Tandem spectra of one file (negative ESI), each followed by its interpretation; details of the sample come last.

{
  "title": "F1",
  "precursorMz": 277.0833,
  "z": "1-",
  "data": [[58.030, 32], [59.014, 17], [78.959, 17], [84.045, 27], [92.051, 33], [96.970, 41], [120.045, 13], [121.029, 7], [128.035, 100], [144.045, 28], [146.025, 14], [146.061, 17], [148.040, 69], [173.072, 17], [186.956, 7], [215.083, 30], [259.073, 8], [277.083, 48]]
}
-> The ion is C13H13N2O5-. CE 27.5.
Peak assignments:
  277.083 C13H13N2O5- precursor
  259.073 C13H11N2O4-
  215.083 C12H11N2O2-
  173.072 C10H9N2O-
  148.040 C8H6NO2-
  146.061 C9H8NO-
  144.045 C9H6NO-
  128.035 C5H6NO3-
  121.029 C7H5O2-
  120.045 C7H6NO-
  92.051 C6H6N-
  84.045 C4H6NO-
  59.014 C2H3O2-
  58.030 C2H4NO-

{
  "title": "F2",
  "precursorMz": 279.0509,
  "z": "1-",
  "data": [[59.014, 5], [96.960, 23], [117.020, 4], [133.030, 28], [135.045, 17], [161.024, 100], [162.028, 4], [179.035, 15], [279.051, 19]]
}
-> C13H11O7-; most likely C13H12O7 as [M-H]-. No structure assigned. Class: Cinnamic acids and derivatives. CE 27.5.
Candidates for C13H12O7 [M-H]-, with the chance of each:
  O=C(C=Cc1ccc(O)c(O)c1)OC1C(=O)OCC1O (0.30)
  O=C(C=Cc1ccc(O)c(O)c1)OCC1COC(=O)O1 (in silico) (0.11)
  not listed (0.59)
Peak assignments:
  279.051 C13H11O7- precursor
  179.035 C9H7O4-
  161.024 C9H5O3-
  135.045 C8H7O2-
  133.030 C8H5O2-
  117.020 C4H5O4-
  59.014 C2H3O2-

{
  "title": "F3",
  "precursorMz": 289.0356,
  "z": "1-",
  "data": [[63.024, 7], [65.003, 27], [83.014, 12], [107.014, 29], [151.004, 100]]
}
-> C14H9O7-; most likely C14H10O7 as [M-H]-. No structure assigned. CE 27.5.
Candidates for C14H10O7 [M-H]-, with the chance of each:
  2,4-dihydroxy-6-(4-hydroxybenzoyl)oxybenzoic acid, O=C(Oc1cc(O)cc(O)c1C(=O)O)c1ccc(O)cc1 (0.13)
  not listed (0.87)
Peak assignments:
  83.014 C4H3O2-
  65.003 C4HO-
  63.024 C5H3-

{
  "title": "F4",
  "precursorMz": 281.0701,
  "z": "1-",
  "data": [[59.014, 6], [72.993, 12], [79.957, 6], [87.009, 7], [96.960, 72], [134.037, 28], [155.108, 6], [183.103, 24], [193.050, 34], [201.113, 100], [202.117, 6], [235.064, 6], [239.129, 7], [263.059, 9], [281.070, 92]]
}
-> The ion is C10H17O7S-. CE 27.5.
Peak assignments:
  281.070 C10H17O7S- precursor
  263.059 C10H15O6S-
  201.113 C10H17O4-
  193.050 C10H9O4-
  183.103 C10H15O3-
  155.108 C9H15O2-
  134.037 C8H6O2-•
  96.960 HO4S-
  87.009 C3H3O3-
  72.993 C2HO3-
  59.014 C2H3O2-

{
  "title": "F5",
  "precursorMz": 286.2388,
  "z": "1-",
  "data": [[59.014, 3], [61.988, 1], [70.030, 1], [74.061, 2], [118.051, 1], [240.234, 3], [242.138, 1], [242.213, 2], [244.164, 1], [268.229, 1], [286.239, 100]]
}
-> The ion is C16H32NO3-. CE 27.5.
Peak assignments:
  286.239 C16H32NO3- precursor
  268.229 C16H30NO2-
  242.213 C14H28NO2-
  240.234 C15H30NO-
  118.051 C4H8NO3-
  74.061 C3H8NO-
  70.030 C3H4NO-
  59.014 C2H3O2-

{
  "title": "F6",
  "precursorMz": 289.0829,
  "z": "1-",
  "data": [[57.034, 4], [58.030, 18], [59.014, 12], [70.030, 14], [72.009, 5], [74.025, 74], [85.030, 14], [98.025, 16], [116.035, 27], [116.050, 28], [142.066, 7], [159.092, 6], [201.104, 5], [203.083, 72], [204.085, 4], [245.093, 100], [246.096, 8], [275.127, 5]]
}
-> C14H13N2O5-; most likely C14H14N2O5 as [M-H]-. No structure assigned. CE 27.5.
Candidates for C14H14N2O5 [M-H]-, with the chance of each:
  Malonyltryptophan, O=C(O)CC(=O)NC(Cc1c[nH]c2ccccc12)C(=O)O (0.16)
  not listed (0.84)
Peak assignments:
  245.093 C13H13N2O3-
  203.083 C11H11N2O2-
  201.104 C12H13N2O-
  159.092 C10H11N2-
  142.066 C10H8N-
  116.050 C8H6N-
  116.035 C4H6NO3-
  98.025 C4H4NO2-
  85.030 C4H5O2-
  74.025 C2H4NO2-
  72.009 C2H2NO2-
  70.030 C3H4NO-
  59.014 C2H3O2-
  58.030 C2H4NO-
  57.034 C3H5O-

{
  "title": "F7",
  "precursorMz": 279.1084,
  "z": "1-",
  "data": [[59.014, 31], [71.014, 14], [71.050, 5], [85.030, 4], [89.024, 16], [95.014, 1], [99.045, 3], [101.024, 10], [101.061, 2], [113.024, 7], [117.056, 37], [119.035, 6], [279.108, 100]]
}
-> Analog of Difructose anhydride III (OCC1OC2(COC3(CO)OC(CO)C(O)C3O2)C(O)C1O); mass difference -43.9898, -CO2. 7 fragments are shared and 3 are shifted. Ion C11H19O8-, neutral C11H20O8. The scaffold is a hypothesis. CE 27.5.
Peak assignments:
  279.108 C11H19O8- precursor
  117.056 C5H9O3-
  113.024 C5H5O3-
  101.024 C4H5O3-
  99.045 C5H7O2-
  95.014 C5H3O2-
  89.024 C3H5O3-
  85.030 C4H5O2-
  71.014 C3H3O2-
  59.014 C2H3O2-

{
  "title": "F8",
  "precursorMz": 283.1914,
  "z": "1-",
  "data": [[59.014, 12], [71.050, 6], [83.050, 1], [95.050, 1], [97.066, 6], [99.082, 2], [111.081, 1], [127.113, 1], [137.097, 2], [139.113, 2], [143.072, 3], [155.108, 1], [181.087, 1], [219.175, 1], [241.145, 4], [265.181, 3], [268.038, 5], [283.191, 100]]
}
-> C16H27O4-; most likely C16H28O4 as [M-H]-. No structure assigned. CE 27.5.
Peak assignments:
  283.191 C16H27O4- precursor
  265.181 C16H25O3-
  241.145 C13H21O4-
  219.175 C15H23O-
  181.087 C10H13O3-
  155.108 C9H15O2-
  143.072 C7H11O3-
  139.113 C9H15O-
  137.097 C9H13O-
  127.113 C8H15O-
  111.081 C7H11O-
  99.082 C6H11O-
  97.066 C6H9O-
  95.050 C6H7O-
  83.050 C5H7O-
  71.050 C4H7O-
  59.014 C2H3O2-

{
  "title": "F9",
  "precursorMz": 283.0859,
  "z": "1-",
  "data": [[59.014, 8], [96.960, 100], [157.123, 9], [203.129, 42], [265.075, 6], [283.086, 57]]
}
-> C10H19O7S-; most likely C10H20O7S as [M-H]-. No structure assigned. CE 27.5.
Peak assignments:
  283.086 C10H19O7S- precursor
  265.075 C10H17O6S-
  203.129 C10H19O4-
  157.123 C9H17O2-
  96.960 HO4S-
  59.014 C2H3O2-

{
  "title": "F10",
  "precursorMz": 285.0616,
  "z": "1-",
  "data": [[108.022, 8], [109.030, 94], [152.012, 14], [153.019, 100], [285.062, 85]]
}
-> C12H13O8-; most likely C12H14O8 as [M-H]-. No structure assigned. CE 27.5.
Candidates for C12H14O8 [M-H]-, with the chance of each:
  O=C(O)c1ccc(OC2OCC(O)C(O)C2O)c(O)c1 (in silico) (0.14)
  O=C(O)c1ccc(O)c(OC2OCC(O)C(O)C2O)c1 (0.10)
  Dihydrobenzoic acid pentose, O=C(OC1OCC(O)C(O)C1O)c1ccc(O)c(O)c1 (0.08)
  not listed (0.68)
Peak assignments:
  285.062 C12H13O8- precursor
  153.019 C7H5O4-
  152.012 C7H4O4-•
  109.030 C6H5O2-

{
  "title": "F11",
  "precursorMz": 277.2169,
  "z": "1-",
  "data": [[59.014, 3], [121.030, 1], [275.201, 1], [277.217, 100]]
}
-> The ion is C18H29O2-. CE 27.5.
Peak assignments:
  277.217 C18H29O2- precursor
  121.030 C7H5O2-
  59.014 C2H3O2-

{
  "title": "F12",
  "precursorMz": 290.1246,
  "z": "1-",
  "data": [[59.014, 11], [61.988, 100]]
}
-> Best ion formula, uncertain: C12H20NO7-. CE 27.5.
Peak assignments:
  59.014 C2H3O2-

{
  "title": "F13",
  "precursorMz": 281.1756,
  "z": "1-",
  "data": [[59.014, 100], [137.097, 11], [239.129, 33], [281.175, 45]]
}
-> C16H25O4-; most likely C16H26O4 as [M-H]-. No structure assigned. CE 27.5.
Peak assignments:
  281.175 C16H25O4- precursor
  239.129 C13H19O4-
  137.097 C9H13O-
  59.014 C2H3O2-

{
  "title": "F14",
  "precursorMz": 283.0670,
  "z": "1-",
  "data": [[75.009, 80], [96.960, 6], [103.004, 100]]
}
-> C9H15O10-; most likely C9H16O10 as [M-H]-. No structure assigned. CE 27.5.
Peak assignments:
  103.004 C3H3O4-
  75.009 C2H3O3-

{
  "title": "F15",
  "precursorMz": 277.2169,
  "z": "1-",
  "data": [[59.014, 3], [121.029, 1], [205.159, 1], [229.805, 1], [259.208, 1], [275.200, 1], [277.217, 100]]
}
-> The ion is C18H29O2-. Class: Fatty Acyls. CE 27.5.
Peak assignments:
  277.217 C18H29O2- precursor
  259.208 C18H27O-
  205.159 C14H21O-
  121.029 C7H5O2-
  59.014 C2H3O2-

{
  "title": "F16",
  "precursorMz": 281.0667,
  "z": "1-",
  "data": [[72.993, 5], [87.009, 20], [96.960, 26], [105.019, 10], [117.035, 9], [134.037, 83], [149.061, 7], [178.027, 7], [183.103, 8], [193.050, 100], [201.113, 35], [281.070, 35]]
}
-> The ion is C13H13O7-. CE 27.5.
Peak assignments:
  281.070 C13H13O7- precursor
  193.050 C10H9O4-
  149.061 C9H9O2-
  134.037 C8H6O2-•
  117.035 C8H5O-
  105.019 C3H5O4-
  87.009 C3H3O3-
  72.993 C2HO3-

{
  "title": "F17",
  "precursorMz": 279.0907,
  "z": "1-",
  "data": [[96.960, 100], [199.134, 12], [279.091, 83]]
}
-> C11H19O6S-; most likely C11H20O6S as [M-H]-. No structure assigned. CE 27.5.
Peak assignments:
  279.091 C11H19O6S- precursor
  199.134 C11H19O3-
  96.960 HO4S-

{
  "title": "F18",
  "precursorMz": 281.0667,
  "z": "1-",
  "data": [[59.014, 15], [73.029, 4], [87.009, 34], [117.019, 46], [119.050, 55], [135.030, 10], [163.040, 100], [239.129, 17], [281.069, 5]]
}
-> The ion is C13H13O7-. Class: Cinnamic acids and derivatives. CE 27.5.
Peak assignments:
  281.069 C13H13O7- precursor
  163.040 C9H7O3-
  135.030 C4H7O5-
  119.050 C8H7O-
  117.019 C4H5O4-
  87.009 C3H3O3-
  73.029 C3H5O2-
  59.014 C2H3O2-

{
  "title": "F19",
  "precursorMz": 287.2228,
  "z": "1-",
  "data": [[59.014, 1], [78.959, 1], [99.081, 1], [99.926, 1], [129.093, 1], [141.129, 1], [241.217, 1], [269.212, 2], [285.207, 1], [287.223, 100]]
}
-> The ion is C16H31O4-. Class: Fatty Acyls. CE 27.5.
Peak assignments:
  287.223 C16H31O4- precursor
  269.212 C16H29O3-
  141.129 C9H17O-
  129.093 C7H13O2-
  99.081 C6H11O-
  59.014 C2H3O2-

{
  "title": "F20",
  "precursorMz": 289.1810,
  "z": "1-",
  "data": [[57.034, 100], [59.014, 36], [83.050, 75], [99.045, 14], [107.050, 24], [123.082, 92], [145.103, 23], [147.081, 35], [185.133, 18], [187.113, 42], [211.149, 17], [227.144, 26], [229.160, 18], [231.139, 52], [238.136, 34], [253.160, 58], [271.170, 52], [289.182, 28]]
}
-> The ion is C18H25O3-. CE 27.5.
Peak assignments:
  289.182 C18H25O3- precursor
  271.170 C18H23O2-
  253.160 C18H21O-
  238.136 C17H18O-•
  231.139 C15H19O2-
  229.160 C16H21O-
  227.144 C16H19O-
  211.149 C16H19-
  187.113 C13H15O-
  185.133 C14H17-
  147.081 C10H11O-
  145.103 C11H13-
  123.082 C8H11O-
  107.050 C7H7O-
  99.045 C5H7O2-
  83.050 C5H7O-
  59.014 C2H3O2-
  57.034 C3H5O-

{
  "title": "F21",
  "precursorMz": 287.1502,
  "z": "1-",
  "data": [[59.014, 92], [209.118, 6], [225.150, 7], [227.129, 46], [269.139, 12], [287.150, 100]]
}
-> The ion is C14H23O6-. CE 27.5.
Peak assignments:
  287.150 C14H23O6- precursor
  269.139 C14H21O5-
  227.129 C12H19O4-
  225.150 C13H21O3-
  209.118 C12H17O3-
  59.014 C2H3O2-

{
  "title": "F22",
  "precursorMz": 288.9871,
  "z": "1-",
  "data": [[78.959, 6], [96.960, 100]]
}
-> C6H9O11S-; most likely C6H10O11S as [M-H]-. No structure assigned. CE 27.5.
Candidates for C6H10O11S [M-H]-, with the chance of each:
  O=C(O)C(O)C(O)C(OS(=O)(=O)O)C(O)C(=O)O (in silico) (0.13)
  3,4,5,6-tetrahydroxy-2-sulfooxyoxane-2-carboxylic acid, O=C(O)C1(OS(=O)(=O)O)OC(O)C(O)C(O)C1O (0.07)
  sulfo 2,3,4,5-tetrahydroxy-6-oxohexaneperoxoate, O=CC(O)C(O)C(O)C(O)C(=O)OOS(=O)(=O)O (0.05)
  O=C(O)C(O)C(O)C(O)C(OS(=O)(=O)O)C(=O)O (in silico) (0.04)
  not listed (0.71)
Peak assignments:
  96.960 HO4S-

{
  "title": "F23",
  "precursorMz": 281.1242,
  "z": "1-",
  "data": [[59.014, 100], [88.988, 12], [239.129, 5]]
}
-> The ion is C11H21O8-. CE 27.5.
Peak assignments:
  88.988 C2HO4-
  59.014 C2H3O2-

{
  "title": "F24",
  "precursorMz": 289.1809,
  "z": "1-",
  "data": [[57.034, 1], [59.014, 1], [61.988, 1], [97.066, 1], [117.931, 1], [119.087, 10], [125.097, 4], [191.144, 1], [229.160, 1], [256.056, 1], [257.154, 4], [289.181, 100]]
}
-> The ion is C18H25O3-. CE 27.5.
Peak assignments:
  289.181 C18H25O3- precursor
  229.160 C16H21O-
  191.144 C13H19O-
  125.097 C8H13O-
  119.087 C9H11-
  97.066 C6H9O-
  59.014 C2H3O2-
  57.034 C3H5O-

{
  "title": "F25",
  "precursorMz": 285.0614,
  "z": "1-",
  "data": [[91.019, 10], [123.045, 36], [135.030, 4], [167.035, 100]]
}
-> C12H13O8-; most likely C12H14O8 as [M-H]-. No structure assigned. Class: Benzene and substituted derivatives. CE 27.5.
Candidates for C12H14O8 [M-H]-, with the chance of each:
  COc1cc(C(=O)OC(C(=O)O)C(O)CO)ccc1O (in silico) (0.10)
  not listed (0.90)
Peak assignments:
  167.035 C8H7O4-
  135.030 C4H7O5-
  123.045 C7H7O2-

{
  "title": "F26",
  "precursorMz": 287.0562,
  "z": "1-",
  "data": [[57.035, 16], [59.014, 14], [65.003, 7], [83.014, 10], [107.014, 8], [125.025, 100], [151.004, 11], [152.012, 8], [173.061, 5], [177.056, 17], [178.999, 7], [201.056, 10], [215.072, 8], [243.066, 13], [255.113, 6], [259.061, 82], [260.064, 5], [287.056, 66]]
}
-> [M-H]- of Dihydrokaempferol (C15H12O6); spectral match. O=C1c2c(O)cc(O)cc2OC(c2ccc(O)cc2)C1O. CE 27.5.
Peak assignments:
  287.056 C15H11O6- precursor
  259.061 C14H11O5-
  243.066 C14H11O4-
  215.072 C13H11O3-
  201.056 C12H9O3-
  173.061 C11H9O2-
  125.025 C6H5O3-
  83.014 C4H3O2-
  65.003 C4HO-
  57.035 C3H5O-

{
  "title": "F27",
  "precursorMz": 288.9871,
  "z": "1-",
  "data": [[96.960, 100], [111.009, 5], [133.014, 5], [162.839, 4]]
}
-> C6H9O11S-; most likely C6H10O11S as [M-H]-. No structure assigned. CE 27.5.
Candidates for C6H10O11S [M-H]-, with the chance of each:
  O=C(O)C(O)C(O)C(OS(=O)(=O)O)C(O)C(=O)O (in silico) (0.13)
  3,4,5,6-tetrahydroxy-2-sulfooxyoxane-2-carboxylic acid, O=C(O)C1(OS(=O)(=O)O)OC(O)C(O)C(O)C1O (0.07)
  sulfo 2,3,4,5-tetrahydroxy-6-oxohexaneperoxoate, O=CC(O)C(O)C(O)C(O)C(=O)OOS(=O)(=O)O (0.05)
  O=C(O)C(O)C(O)C(O)C(OS(=O)(=O)O)C(=O)O (in silico) (0.04)
  not listed (0.71)
Peak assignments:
  133.014 C4H5O5-
  111.009 C5H3O3-
  96.960 HO4S-

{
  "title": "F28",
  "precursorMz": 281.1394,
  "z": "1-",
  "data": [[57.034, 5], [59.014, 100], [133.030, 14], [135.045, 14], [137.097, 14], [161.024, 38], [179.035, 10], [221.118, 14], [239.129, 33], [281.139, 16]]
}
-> The ion is C15H21O5-. CE 27.5.
Peak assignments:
  281.139 C15H21O5- precursor
  239.129 C13H19O4-
  221.118 C13H17O3-
  179.035 C9H7O4-
  137.097 C9H13O-
  135.045 C8H7O2-
  133.030 C8H5O2-
  59.014 C2H3O2-
  57.034 C3H5O-

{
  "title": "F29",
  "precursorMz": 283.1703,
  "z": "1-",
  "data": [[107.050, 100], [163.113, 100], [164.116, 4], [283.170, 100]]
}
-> C19H23O2-; most likely C19H24O2 as [M-H]-. No structure assigned. Class: Benzene and substituted derivatives. CE 27.5.
Candidates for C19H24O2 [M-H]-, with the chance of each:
  Cc1ccc(O)c(Cc2cc(C)cc(C(C)(C)C)c2O)c1 (0.39)
  3-butyl-2-[(2-hydroxy-5-methylphenyl)methyl]-4-methylphenol, CCCCc1c(C)ccc(O)c1Cc1cc(C)ccc1O (0.03)
  not listed (0.58)
Peak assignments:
  283.170 C19H23O2- precursor
  163.113 C11H15O-
  107.050 C7H7O-

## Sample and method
Organism listed for the study: Begonia cucullata
Mass spectrometer: Q Exactive
Study: Reference metabolome of Begonia cucullata, several tissues, redundant spectra removed
